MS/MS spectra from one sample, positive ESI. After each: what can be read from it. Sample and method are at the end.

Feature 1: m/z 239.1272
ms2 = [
    (163.075,100,"C10H11O2+"),
    (105.035,24,"C7H5O+"),
    (164.080,11),
    (117.095,4)
]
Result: Likely formula C13H18O4 ([M+H]+, ion C13H19O4+). Confidence 1.00. tR 241 s.
Structure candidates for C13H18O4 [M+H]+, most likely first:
1-(2-hydroxypropoxy)propan-2-yl benzoate, CC(O)COCC(C)OC(=O)c1ccccc1, p=30%
3-(3-hydroxypropoxy)propyl benzoate, O=C(OCCCOCCCO)c1ccccc1, p=12%
2-(2-hydroxypropoxy)propyl benzoate, CC(O)COC(C)COC(=O)c1ccccc1, p=6%
1-(1-hydroxypropan-2-yloxy)propan-2-yl benzoate, CC(CO)OCC(C)OC(=O)c1ccccc1, p=6%
2-(1-hydroxypropan-2-yloxy)propyl benzoate, CC(CO)OC(C)COC(=O)c1ccccc1, p=3%
none of these, p=43%

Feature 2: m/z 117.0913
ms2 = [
    (117.091,100,"precursor"),
    (89.060,20,"C4H9O2+"),
    (87.043,4,"C4H7O2+"),
    (100.069,3),
    (99.060,3),
    (75.028,2),
    (75.048,1)
]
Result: Likely formula C6H12O2 ([M+H]+, ion C6H13O2+). Class: Fatty Acyls. Confidence 0.96. tR 207 s.
Structure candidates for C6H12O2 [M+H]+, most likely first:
hexanoate, CCCCCC(=O)O, p=23%
2-Methylvaleric Acid, CCCC(C)C(=O)O, p=11%
ethyl butanoate, CCCC(=O)OCC, p=11%
Methyl pentanoate, CCCCC(=O)OC, p=9%
2-ethylbutyric acid, CCC(CC)C(=O)O, p=7%
none of these, p=39%

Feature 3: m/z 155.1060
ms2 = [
    (155.105,100,"precursor"),
    (95.087,36,"C7H11+"),
    (109.101,25,"C8H13+"),
    (137.097,19,"C9H13O+"),
    (119.085,16,"C9H11+"),
    (101.058,8,"C5H9O2+"),
    (93.070,8,"C7H9+"),
    (96.092,6),
    (110.110,6),
    (85.029,4,"C4H5O2+")
]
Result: Composition C9H15O2+; not identified further. Confidence 1.00. tR 225 s.

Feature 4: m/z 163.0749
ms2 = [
    (163.075,100,"precursor"),
    (105.034,37,"C7H5O+"),
    (106.037,2)
]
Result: Composition C10H11O2+; not identified further. Possibly formed in the source. Confidence 0.93. tR 244 s.

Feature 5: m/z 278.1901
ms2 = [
    (278.190,100,"precursor"),
    (233.130,35,"C18H17+"),
    (105.069,11,"C8H9+"),
    (117.073,7),
    (91.054,7,"C7H7+"),
    (191.085,6,"C15H11+"),
    (203.079,5),
    (179.088,5),
    (218.095,4),
    (234.122,4)
]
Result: Composition C20H24N+; not identified further. Confidence 0.99. tR 247 s.

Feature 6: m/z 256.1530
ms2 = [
    (163.075,100,"C10H11O2+"),
    (239.129,51,"C13H19O4+"),
    (117.091,25,"C6H13O2+"),
    (105.034,11,"C7H5O+"),
    (164.078,9),
    (240.129,9),
    (215.025,7),
    (197.014,5),
    (240.193,3)
]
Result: Likely formula C13H18O4 ([M+NH4]+, ion C13H22NO4+). Class: Benzene and substituted derivatives. Confidence 0.96. tR 247 s.
Structure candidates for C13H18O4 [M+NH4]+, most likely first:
1-(2-hydroxypropoxy)propan-2-yl benzoate, CC(O)COCC(C)OC(=O)c1ccccc1, p=28%
1-(1-hydroxypropan-2-yloxy)propan-2-yl benzoate, CC(CO)OCC(C)OC(=O)c1ccccc1, p=9%
2-(2-hydroxypropoxy)propyl benzoate, CC(O)COC(C)COC(=O)c1ccccc1, p=7%
2-(1-hydroxypropan-2-yloxy)propyl benzoate, CC(CO)OC(C)COC(=O)c1ccccc1, p=3%
none of these, p=53%

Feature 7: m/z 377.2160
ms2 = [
    (189.112,100,"C9H17O4+"),
    (171.101,20,"C9H15O3+"),
    (190.115,18),
    (375.195,7),
    (189.051,6),
    (125.099,3),
    (134.074,3),
    (313.110,3),
    (188.094,3),
    (145.086,3)
]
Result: Composition C18H33O8+; not identified further. Confidence 1.00. tR 187 s.

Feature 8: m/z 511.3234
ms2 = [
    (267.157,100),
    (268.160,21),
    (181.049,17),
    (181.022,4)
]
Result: Composition C26H48NaO8+; not identified further. Confidence 0.98. tR 179 s.

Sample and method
Sample origin: Homo sapiens
Instrument: maXis
This injection: treatment: decomposition of donor body outdoors; extract: 80% methanol; clinical group: deceased; material: skin swab; method: reverse phase C18, positive ESI, maXis II
Dataset: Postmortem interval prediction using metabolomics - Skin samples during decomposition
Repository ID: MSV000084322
